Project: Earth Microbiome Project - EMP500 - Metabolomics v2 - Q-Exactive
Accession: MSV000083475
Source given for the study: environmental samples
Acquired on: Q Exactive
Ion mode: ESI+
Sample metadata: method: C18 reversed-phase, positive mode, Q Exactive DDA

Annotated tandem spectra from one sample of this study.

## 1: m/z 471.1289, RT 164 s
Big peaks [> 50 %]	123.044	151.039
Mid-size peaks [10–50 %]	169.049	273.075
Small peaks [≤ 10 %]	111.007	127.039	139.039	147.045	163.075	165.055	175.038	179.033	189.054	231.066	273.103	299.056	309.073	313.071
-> Tentative composition C24H23O10+.
Fragment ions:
- 313.071 = C17H13O6+
- 273.075 = C15H13O5+
- 189.054 = C11H9O3+
- 169.049 = C8H9O4+
- 165.055 = C9H9O3+
- 163.075 = C10H11O2+
- 151.039 = C8H7O3+
- 147.045 = C9H7O2+
- 139.039 = C7H7O3+
- 127.039 = C6H7O3+
- 123.044 = C7H7O2+

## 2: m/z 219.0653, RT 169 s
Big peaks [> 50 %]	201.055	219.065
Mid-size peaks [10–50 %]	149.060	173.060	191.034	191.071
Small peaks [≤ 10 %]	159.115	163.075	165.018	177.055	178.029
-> Ion C12H11O4+, likely [M+H]+ of C12H10O4; structure open.
Fragment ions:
- 219.065 = precursor
- 201.055 = C12H9O3+
- 191.071 = C11H11O3+
- 191.034 = C10H7O4+
- 177.055 = C10H9O3+
- 173.060 = C11H9O2+
- 165.018 = C8H5O4+
- 163.075 = C10H11O2+
- 149.060 = C9H9O2+

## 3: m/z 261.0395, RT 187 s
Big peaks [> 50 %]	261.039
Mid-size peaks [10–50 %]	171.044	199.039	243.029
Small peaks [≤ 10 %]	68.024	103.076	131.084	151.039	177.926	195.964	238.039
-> The ion is C13H9O6+.
Fragment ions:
- 261.039 = precursor
- 243.029 = C13H7O5+
- 199.039 = C12H7O3+
- 171.044 = C11H7O2+

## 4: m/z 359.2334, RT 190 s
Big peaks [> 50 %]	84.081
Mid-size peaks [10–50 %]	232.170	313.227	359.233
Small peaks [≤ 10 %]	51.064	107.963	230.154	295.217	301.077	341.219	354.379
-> The ion is C21H31N2O3+.
Fragment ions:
- 359.233 = precursor
- 313.227 = C20H29N2O+
- 295.217 = C20H27N2+
- 232.170 = C15H22NO+
- 230.154 = C15H20NO+
- 84.081 = C5H10N+

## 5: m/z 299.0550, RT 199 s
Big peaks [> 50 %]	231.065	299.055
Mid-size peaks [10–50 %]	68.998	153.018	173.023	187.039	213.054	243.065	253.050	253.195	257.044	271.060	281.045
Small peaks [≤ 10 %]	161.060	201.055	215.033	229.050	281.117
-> Ion C16H11O6+, likely [M+H]+ of C16H10O6; structure open.
Fragment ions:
- 299.055 = precursor
- 281.045 = C16H9O5+
- 271.060 = C15H11O5+
- 257.044 = C14H9O5+
- 253.050 = C15H9O4+
- 243.065 = C14H11O4+
- 229.050 = C13H9O4+
- 215.033 = C12H7O4+
- 213.054 = C13H9O3+
- 201.055 = C12H9O3+
- 187.039 = C11H7O3+
- 153.018 = C7H5O4+
- 68.998 = C3HO2+
Candidates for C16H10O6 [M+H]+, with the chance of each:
- O=c1c2c(oc3cc(O)cc(O)c13)COc1cc(O)ccc1-2 (in silico), p=7%
- isochromeno[4,3-b]chromene-2,3,8,10-tetrol, Oc1cc(O)c2c(c1)OC1=c3cc(O)c(O)cc3=COC1=C2, p=7%
- 4,9,11-trihydroxy-6H-chromeno[3,4-b]chromen-12-one, O=c1c2c(oc3cc(O)cc(O)c13)COc1c(O)cccc1-2, p=4%
- O=c1c2c(oc3cc(O)cc(O)c13)-c1cc(O)ccc1CO2 (in silico), p=3%
- not listed, p=79%

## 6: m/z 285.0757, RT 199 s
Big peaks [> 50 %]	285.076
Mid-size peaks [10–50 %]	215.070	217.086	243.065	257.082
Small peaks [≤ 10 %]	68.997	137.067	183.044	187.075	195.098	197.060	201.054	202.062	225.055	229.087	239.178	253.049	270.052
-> Ion C16H13O5+, likely [M+H]+ of C16H12O5; structure open.
Fragment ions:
- 285.076 = precursor
- 270.052 = C15H10O5+•
- 253.049 = C15H9O4+
- 243.065 = C14H11O4+
- 229.087 = C14H13O3+
- 225.055 = C14H9O3+
- 215.070 = C13H11O3+
- 202.062 = C12H10O3+•
- 201.054 = C12H9O3+
- 197.060 = C13H9O2+
- 187.075 = C12H11O2+
- 183.044 = C12H7O2+
- 68.997 = C3HO2+

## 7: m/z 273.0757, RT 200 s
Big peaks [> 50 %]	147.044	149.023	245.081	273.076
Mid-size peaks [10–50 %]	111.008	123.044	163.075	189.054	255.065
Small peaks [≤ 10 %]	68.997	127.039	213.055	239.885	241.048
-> The ion is C15H13O5+.
Fragment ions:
- 273.076 = precursor
- 255.065 = C15H11O4+
- 245.081 = C14H13O4+
- 213.055 = C13H9O3+
- 189.054 = C11H9O3+
- 149.023 = C8H5O3+
- 147.044 = C9H7O2+
- 127.039 = C6H7O3+
- 123.044 = C7H7O2+
- 111.008 = C5H3O3+
- 68.997 = C3HO2+
Candidates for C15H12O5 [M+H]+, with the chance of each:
- 2-(3,4-dihydroxyphenyl)-2H-chromene-5,7-diol, Oc1cc(O)c2c(c1)OC(c1ccc(O)c(O)c1)C=C2, p=17%
- O=c1cc(O)cc(C=CC=Cc2ccc(O)c(O)c2)o1 (in silico), p=13%
- not listed, p=70%

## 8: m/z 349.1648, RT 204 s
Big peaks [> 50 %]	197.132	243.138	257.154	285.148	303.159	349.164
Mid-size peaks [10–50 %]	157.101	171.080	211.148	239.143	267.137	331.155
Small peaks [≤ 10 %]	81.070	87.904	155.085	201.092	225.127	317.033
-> Ion C19H25O6+, likely [M+H]+ of C19H24O6; structure open.
Fragment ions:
- 349.164 = precursor
- 331.155 = C19H23O5+
- 303.159 = C18H23O4+
- 285.148 = C18H21O3+
- 267.137 = C18H19O2+
- 257.154 = C17H21O2+
- 243.138 = C16H19O2+
- 239.143 = C17H19O+
- 225.127 = C16H17O+
- 211.148 = C16H19+
- 197.132 = C15H17+
- 171.080 = C12H11O+
- 157.101 = C12H13+
- 155.085 = C12H11+
- 81.070 = C6H9+

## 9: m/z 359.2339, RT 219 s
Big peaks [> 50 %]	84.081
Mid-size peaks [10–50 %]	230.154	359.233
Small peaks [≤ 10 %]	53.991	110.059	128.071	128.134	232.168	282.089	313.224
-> The ion is C21H31N2O3+.
Fragment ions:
- 359.233 = precursor
- 230.154 = C15H20NO+
- 128.071 = C6H10NO2+
- 84.081 = C5H10N+

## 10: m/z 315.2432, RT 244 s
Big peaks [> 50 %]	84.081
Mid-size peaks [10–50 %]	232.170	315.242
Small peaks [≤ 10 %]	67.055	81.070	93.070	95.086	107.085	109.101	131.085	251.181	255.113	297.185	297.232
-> Ion C20H31N2O+, likely [M+H]+ of C20H30N2O; structure open.
Fragment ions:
- 315.242 = precursor
- 232.170 = C15H22NO+
- 84.081 = C5H10N+

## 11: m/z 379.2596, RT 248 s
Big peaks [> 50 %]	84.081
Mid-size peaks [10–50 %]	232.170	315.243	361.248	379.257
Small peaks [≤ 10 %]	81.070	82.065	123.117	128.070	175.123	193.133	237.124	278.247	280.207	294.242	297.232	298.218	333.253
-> Formula only (level 4): C21H34N2O4, [M+H]+.
Fragment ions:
- 379.257 = precursor
- 361.248 = C21H33N2O3+
- 315.243 = C20H31N2O+
- 232.170 = C15H22NO+
- 84.081 = C5H10N+

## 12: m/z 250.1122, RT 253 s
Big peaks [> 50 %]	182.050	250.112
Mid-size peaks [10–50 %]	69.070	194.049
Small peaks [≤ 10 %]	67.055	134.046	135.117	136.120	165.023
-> The ion is C11H16N5S+.
Fragment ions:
- 250.112 = precursor
- 194.049 = C7H8N5S+
- 182.050 = C6H8N5S+
- 134.046 = C5H4N5+
- 69.070 = C5H9+

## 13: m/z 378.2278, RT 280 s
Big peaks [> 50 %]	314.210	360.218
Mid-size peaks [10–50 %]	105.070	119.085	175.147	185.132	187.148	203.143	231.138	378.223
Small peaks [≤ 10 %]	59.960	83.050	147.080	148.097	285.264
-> The ion is C21H32NO5+.
Fragment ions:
- 378.223 = precursor
- 360.218 = C21H30NO4+
- 231.138 = C15H19O2+
- 203.143 = C14H19O+
- 187.148 = C14H19+
- 185.132 = C14H17+
- 175.147 = C13H19+
- 148.097 = C6H14NO3+
- 147.080 = C10H11O+
- 119.085 = C9H11+
- 105.070 = C8H9+

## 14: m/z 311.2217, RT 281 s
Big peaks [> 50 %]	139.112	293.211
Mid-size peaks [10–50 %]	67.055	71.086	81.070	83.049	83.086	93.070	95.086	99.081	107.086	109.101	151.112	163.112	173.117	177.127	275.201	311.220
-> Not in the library, but it fragments like FA 18:3;O offset by +15.9949 = +O. 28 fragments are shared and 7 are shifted. That gives C18H30O4 ([M+H]+). Most simply an extra oxygen (hydroxylated or oxidized form), position undetermined. The scaffold is a hypothesis.
Fragment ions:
- 311.220 = precursor
- 293.211 = C18H29O3+
- 177.127 = C12H17O+
- 163.112 = C11H15O+
- 151.112 = C10H15O+
- 139.112 = C9H15O+
- 109.101 = C8H13+
- 107.086 = C8H11+
- 99.081 = C6H11O+
- 95.086 = C7H11+
- 93.070 = C7H9+
- 83.086 = C6H11+
- 83.049 = C5H7O+
- 81.070 = C6H9+
- 71.086 = C5H11+
- 67.055 = C5H7+

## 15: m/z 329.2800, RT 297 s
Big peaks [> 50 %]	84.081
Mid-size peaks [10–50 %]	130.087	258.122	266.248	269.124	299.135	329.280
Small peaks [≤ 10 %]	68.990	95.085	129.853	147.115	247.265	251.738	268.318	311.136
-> The ion is C18H37N2O3+. Another ion of the same compound would help confirm this.
Fragment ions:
- 329.280 = precursor
- 266.248 = C17H32NO+
- 130.087 = C6H12NO2+
- 95.085 = C7H11+
- 84.081 = C5H10N+

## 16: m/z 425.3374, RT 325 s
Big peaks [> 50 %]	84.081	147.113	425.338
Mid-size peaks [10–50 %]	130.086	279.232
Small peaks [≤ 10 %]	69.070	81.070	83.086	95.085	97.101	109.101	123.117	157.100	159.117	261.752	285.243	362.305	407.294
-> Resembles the [M+H]+ spectrum of FA 17:1 amide of lysine (m/z 397.3425); the precursor differs by +CO. (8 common, 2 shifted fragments) Formula C24H44N2O4, [M+H]+. The formula is firmer than the structure.
Fragment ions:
- 425.338 = precursor
- 362.305 = C23H40NO2+
- 157.100 = C12H13+
- 147.113 = C6H15N2O2+
- 130.086 = C6H12NO2+
- 109.101 = C8H13+
- 97.101 = C7H13+
- 95.085 = C7H11+
- 84.081 = C5H10N+
- 83.086 = C6H11+
- 81.070 = C6H9+

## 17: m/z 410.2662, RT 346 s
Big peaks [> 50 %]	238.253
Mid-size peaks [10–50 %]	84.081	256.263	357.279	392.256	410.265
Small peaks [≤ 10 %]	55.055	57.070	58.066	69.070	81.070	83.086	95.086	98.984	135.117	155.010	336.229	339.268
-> Level 3: related to LPE O-16:1, with -C2H4 (-28.0313 Da). (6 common, 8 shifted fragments) So [M+H]+ of C19H40NO6P. Suggests C2H4 fewer (chain two carbons shorter). Treat the relationship as a lead only.
Fragment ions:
- 410.265 = precursor
- 392.256 = C19H39NO5P+
- 336.229 = C16H35NO4P+
- 256.263 = C16H34NO+
- 238.253 = C16H32N+
- 155.010 = C3H8O5P+
- 98.984 = H4O4P+
- 95.086 = C7H11+
- 84.081 = C5H10N+
- 83.086 = C6H11+
- 81.070 = C6H9+
- 69.070 = C5H9+
- 57.070 = C4H9+
- 55.055 = C4H7+

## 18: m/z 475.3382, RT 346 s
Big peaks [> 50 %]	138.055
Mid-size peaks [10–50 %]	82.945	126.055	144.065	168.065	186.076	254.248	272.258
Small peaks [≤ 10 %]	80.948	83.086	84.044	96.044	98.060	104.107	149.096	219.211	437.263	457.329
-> Ion C24H47N2O7+, likely [M+H]+ of C24H46N2O7; structure open.
Fragment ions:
- 457.329 = C24H45N2O6+
- 272.258 = C16H34NO2+
- 254.248 = C16H32NO+
- 186.076 = C8H12NO4+
- 168.065 = C8H10NO3+
- 149.096 = C10H13O+
- 144.065 = C6H10NO3+
- 138.055 = C7H8NO2+
- 126.055 = C6H8NO2+
- 98.060 = C5H8NO+
- 96.044 = C5H6NO+
- 84.044 = C4H6NO+

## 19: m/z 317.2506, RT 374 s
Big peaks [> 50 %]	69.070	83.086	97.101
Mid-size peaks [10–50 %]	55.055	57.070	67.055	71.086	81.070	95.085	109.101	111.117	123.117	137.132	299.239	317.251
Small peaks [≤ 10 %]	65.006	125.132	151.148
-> Tentative composition C18H37O2S+.
Fragment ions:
- 317.251 = precursor
- 151.148 = C11H19+
- 137.132 = C10H17+
- 125.132 = C9H17+
- 123.117 = C9H15+
- 111.117 = C8H15+
- 109.101 = C8H13+
- 97.101 = C7H13+
- 95.085 = C7H11+
- 83.086 = C6H11+
- 81.070 = C6H9+
- 71.086 = C5H11+
- 69.070 = C5H9+
- 67.055 = C5H7+
- 65.006 = CH5OS+
- 57.070 = C4H9+
- 55.055 = C4H7+
Candidates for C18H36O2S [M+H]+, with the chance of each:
- 17-methylsulfinylheptadecan-2-one, CC(=O)CCCCCCCCCCCCCCCS(C)=O, p=15%
- not listed, p=85%

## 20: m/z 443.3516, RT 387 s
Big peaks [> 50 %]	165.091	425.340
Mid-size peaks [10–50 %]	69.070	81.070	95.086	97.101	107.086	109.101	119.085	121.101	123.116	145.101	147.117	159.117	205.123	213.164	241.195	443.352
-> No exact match. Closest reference: 7alpha-Hydroxycholesterol, CC(C)CCCC(C)C1CCC2C3C(O)C=C4CC(O)CCC4(C)C3CCC12C ([M+H-H2O]+ 385.3465), shifted by +58.0055 (+C2H2O2). (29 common, 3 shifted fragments) That gives C29H47O3+. Treat the relationship as a lead only.
Fragment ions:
- 443.352 = precursor
- 425.340 = C29H45O2+
- 241.195 = C18H25+
- 213.164 = C16H21+
- 205.123 = C13H17O2+
- 165.091 = C10H13O2+
- 159.117 = C12H15+
- 147.117 = C11H15+
- 145.101 = C11H13+
- 123.116 = C9H15+
- 121.101 = C9H13+
- 119.085 = C9H11+
- 109.101 = C8H13+
- 107.086 = C8H11+
- 97.101 = C7H13+
- 95.086 = C7H11+
- 81.070 = C6H9+
- 69.070 = C5H9+
